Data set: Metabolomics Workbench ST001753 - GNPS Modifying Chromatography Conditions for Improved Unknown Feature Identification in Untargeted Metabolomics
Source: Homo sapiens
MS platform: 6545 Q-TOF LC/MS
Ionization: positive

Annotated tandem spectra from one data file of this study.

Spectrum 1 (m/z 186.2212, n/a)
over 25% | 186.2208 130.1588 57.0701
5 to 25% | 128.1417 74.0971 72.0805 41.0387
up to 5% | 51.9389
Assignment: Ion formula C12H28N+; adduct and structure open. Class: Organonitrogen compounds. Confidence 1.00.
Peak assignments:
41.0387: C3H5+
57.0701: C4H9+
72.0805: C4H10N+
74.0971: C4H12N+
130.1588: C8H20N+
186.2208: C12H28N+ (precursor)

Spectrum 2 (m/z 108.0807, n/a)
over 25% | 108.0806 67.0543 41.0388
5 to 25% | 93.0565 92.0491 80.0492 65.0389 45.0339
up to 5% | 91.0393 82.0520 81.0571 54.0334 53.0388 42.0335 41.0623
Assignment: Level 3: C7H9N | [M+H]+ | 2,6-Dimethylpyridine or isomer | Cc1cccc(C)n1.
Peak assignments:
41.0388: C3H5+
42.0335: C2H4N+
65.0389: C5H5+
67.0543: C5H7+
80.0492: C5H6N+
92.0491: C6H6N+
93.0565: C6H7N+•
108.0806: C7H10N+ (precursor)

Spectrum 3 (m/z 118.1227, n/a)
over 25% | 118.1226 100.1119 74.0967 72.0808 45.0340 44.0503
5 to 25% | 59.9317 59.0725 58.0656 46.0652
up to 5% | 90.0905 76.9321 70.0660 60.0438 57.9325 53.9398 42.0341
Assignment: [M+H]+, C6H15NO, CCN(CC)CCO, N,N-Diethylethanolamine [level 2].
Peak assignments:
44.0503: C2H6N+
45.0340: C2H5O+
46.0652: C2H8N+
58.0656: C3H8N+
72.0808: C4H10N+
74.0967: C4H12N+
100.1119: C6H14N+
118.1226: C6H16NO+ (precursor)

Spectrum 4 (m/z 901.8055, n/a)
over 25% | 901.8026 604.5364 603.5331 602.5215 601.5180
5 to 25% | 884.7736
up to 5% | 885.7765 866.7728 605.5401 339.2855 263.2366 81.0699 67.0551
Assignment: No confident match or formula.

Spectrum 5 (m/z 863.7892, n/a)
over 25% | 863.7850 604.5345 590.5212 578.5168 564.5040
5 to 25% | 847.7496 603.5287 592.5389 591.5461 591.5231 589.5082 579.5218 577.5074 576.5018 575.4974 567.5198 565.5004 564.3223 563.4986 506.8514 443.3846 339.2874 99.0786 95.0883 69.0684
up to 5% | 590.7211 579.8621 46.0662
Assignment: Not annotated.

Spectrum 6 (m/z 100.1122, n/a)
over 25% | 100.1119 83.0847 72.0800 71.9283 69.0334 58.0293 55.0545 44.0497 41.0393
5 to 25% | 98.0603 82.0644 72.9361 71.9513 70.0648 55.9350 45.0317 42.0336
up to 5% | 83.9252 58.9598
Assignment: Likely formula C6H13N ([M+H]+, ion C6H14N+). Confidence 0.96.
Candidates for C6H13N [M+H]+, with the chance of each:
CC1CCCCN1 0.13
Cyclohexylamine, NC1CCCCC1 0.06
2,5-dimethylpyrrolidine, CC1CCC(C)N1 0.03
not listed 0.78
Peak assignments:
41.0393: C3H5+
42.0336: C2H4N+
44.0497: C2H6N+
55.0545: C4H7+
70.0648: C4H8N+
72.0800: C4H10N+
83.0847: C6H11+
100.1119: C6H14N+ (precursor)

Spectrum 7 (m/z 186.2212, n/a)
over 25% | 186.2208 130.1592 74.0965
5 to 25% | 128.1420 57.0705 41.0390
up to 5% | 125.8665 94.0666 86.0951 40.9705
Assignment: Ion formula C12H28N+; adduct and structure open. Confidence 1.00.
Peak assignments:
41.0390: C3H5+
57.0705: C4H9+
74.0965: C4H12N+
130.1592: C8H20N+
186.2208: C12H28N+ (precursor)

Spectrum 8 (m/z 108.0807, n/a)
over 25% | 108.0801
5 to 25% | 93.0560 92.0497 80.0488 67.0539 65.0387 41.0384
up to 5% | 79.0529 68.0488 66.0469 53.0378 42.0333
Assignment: [M+H]+, C7H9N, Cc1cccc(C)n1, 2,6-Dimethylpyridine [level 2] A positional isomer or stereoisomer could give the same spectrum.
Peak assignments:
41.0384: C3H5+
42.0333: C2H4N+
65.0387: C5H5+
67.0539: C5H7+
80.0488: C5H6N+
92.0497: C6H6N+
108.0801: C7H10N+ (precursor)

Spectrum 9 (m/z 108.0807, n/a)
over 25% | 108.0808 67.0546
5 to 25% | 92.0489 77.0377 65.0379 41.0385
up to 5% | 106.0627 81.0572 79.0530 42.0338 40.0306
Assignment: [M+H]+ of C7H9N. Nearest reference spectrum 2,6-Dimethylpyridine, Cc1cccc(C)n1; the fit is partial, so an isomer is as likely.
Peak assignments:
41.0385: C3H5+
42.0338: C2H4N+
65.0379: C5H5+
67.0546: C5H7+
92.0489: C6H6N+
108.0808: C7H10N+ (precursor)

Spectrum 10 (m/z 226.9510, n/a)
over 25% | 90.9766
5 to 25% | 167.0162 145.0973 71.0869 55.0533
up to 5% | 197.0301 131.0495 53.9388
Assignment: Unknown.

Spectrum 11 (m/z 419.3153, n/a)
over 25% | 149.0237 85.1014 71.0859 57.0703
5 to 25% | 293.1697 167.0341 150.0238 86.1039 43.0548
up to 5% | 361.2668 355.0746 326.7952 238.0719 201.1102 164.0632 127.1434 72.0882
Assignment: Bis(3,5,5-trimethylhexyl) phthalate, C26H42O4, [M+H]+, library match (level 2). SMILES CC(C)(C)CC(C)CCOC(=O)c1ccccc1C(=O)OCCC(C)CC(C)(C)C The isomer Diisononyl phthalate (CC(C)CCCCCCOC(=O)c1ccccc1C(=O)OCCCCCCC(C)C) fits about as well.
Peak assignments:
43.0548: C3H7+
57.0703: C4H9+
71.0859: C5H11+
85.1014: C6H13+
149.0237: C8H5O3+
167.0341: C8H7O4+

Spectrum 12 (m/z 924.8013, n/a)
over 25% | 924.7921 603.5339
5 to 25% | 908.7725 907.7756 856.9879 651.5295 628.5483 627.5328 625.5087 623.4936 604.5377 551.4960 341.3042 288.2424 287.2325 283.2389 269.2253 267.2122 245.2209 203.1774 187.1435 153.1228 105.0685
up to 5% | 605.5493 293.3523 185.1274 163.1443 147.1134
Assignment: triacylglycerol; TG 56:6; C59H102O6; [M+NH4]+. Only the total of carbons and double bonds is known.
Peak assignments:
269.2253: C20H29+
341.3042: C21H41O3+
603.5339: C39H71O4+
605.5493: C39H73O4+
627.5328: C41H71O4+
628.5483: C37H74NO6+
907.7756: C59H103O6+
924.7921: C59H106NO6+ (precursor)

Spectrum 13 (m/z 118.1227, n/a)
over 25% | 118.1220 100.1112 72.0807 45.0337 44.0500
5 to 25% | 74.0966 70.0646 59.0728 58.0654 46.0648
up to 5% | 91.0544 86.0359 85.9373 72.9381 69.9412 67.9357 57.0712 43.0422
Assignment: Putatively N,N-Diethylethanolamine (C6H15NO, [M+H]+): CCN(CC)CCO Regioisomers cannot be ruled out by MS2.
Peak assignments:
44.0500: C2H6N+
45.0337: C2H5O+
46.0648: C2H8N+
58.0654: C3H8N+
70.0646: C4H8N+
72.0807: C4H10N+
74.0966: C4H12N+
100.1112: C6H14N+
118.1220: C6H16NO+ (precursor)

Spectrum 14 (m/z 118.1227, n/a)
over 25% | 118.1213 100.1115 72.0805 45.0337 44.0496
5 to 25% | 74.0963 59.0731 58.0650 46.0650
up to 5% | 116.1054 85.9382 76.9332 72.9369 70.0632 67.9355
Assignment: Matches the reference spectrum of N,N-Diethylethanolamine. Formula C6H15NO, ion [M+H]+, structure CCN(CC)CCO. No standard was run, so an isomer is possible.
Peak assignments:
44.0496: C2H6N+
45.0337: C2H5O+
46.0650: C2H8N+
58.0650: C3H8N+
72.0805: C4H10N+
74.0963: C4H12N+
100.1115: C6H14N+
118.1213: C6H16NO+ (precursor)

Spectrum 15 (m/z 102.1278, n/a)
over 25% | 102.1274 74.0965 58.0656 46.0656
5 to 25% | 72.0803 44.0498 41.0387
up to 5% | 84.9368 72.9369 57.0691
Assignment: Ion formula C6H16N+; adduct and structure open. Class: Organonitrogen compounds. Confidence 1.00.
Peak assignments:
41.0387: C3H5+
44.0498: C2H6N+
46.0656: C2H8N+
58.0656: C3H8N+
72.0803: C4H10N+
74.0965: C4H12N+
102.1274: C6H16N+ (precursor)

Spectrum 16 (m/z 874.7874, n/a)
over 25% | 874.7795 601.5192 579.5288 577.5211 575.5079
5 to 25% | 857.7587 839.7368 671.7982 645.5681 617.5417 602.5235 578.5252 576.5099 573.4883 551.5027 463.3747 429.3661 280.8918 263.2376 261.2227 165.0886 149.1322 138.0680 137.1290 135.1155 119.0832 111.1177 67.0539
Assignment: Level 3: TG 52:3 | C55H100O6 | [M+NH4]+.
Peak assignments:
67.0539: C5H7+
138.0680: C8H10O2+•
149.1322: C11H17+
551.5027: C35H67O4+
573.4883: C37H65O4+
601.5192: C39H69O4+
857.7587: C55H101O6+
874.7795: C55H104NO6+ (precursor)

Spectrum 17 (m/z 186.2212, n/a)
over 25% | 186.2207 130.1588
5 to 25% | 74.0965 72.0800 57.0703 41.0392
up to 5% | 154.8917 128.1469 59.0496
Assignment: Ion formula C12H28N+; adduct and structure open. Confidence 1.00.
Peak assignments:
41.0392: C3H5+
57.0703: C4H9+
72.0800: C4H10N+
74.0965: C4H12N+
130.1588: C8H20N+
186.2207: C12H28N+ (precursor)

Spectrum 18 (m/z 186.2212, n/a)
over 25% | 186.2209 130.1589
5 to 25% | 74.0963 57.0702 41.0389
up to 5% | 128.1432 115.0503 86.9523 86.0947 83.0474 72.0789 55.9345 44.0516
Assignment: Ion formula C12H28N+; adduct and structure open. Confidence 1.00.
Peak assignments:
41.0389: C3H5+
57.0702: C4H9+
74.0963: C4H12N+
128.1432: C8H18N+
130.1589: C8H20N+
186.2209: C12H28N+ (precursor)

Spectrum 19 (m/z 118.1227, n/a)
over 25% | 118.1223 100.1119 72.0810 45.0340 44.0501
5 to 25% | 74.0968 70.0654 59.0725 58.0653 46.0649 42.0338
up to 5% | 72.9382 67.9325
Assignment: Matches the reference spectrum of N,N-Diethylethanolamine. Formula C6H15NO, ion [M+H]+, structure N(CC)(CC)CCO.
Peak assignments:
44.0501: C2H6N+
45.0340: C2H5O+
46.0649: C2H8N+
58.0653: C3H8N+
70.0654: C4H8N+
72.0810: C4H10N+
74.0968: C4H12N+
100.1119: C6H14N+
118.1223: C6H16NO+ (precursor)

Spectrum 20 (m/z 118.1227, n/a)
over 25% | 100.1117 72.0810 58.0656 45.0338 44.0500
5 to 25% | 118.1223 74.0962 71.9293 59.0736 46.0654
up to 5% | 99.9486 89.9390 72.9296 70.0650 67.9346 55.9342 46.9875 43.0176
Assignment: N,N-Diethylethanolamine, C6H15NO, [M+H]+, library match (level 2). SMILES OCCN(CC)CC Regioisomers cannot be ruled out by MS2.
Peak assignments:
44.0500: C2H6N+
45.0338: C2H5O+
46.0654: C2H8N+
58.0656: C3H8N+
70.0650: C4H8N+
72.0810: C4H10N+
74.0962: C4H12N+
100.1117: C6H14N+
118.1223: C6H16NO+ (precursor)
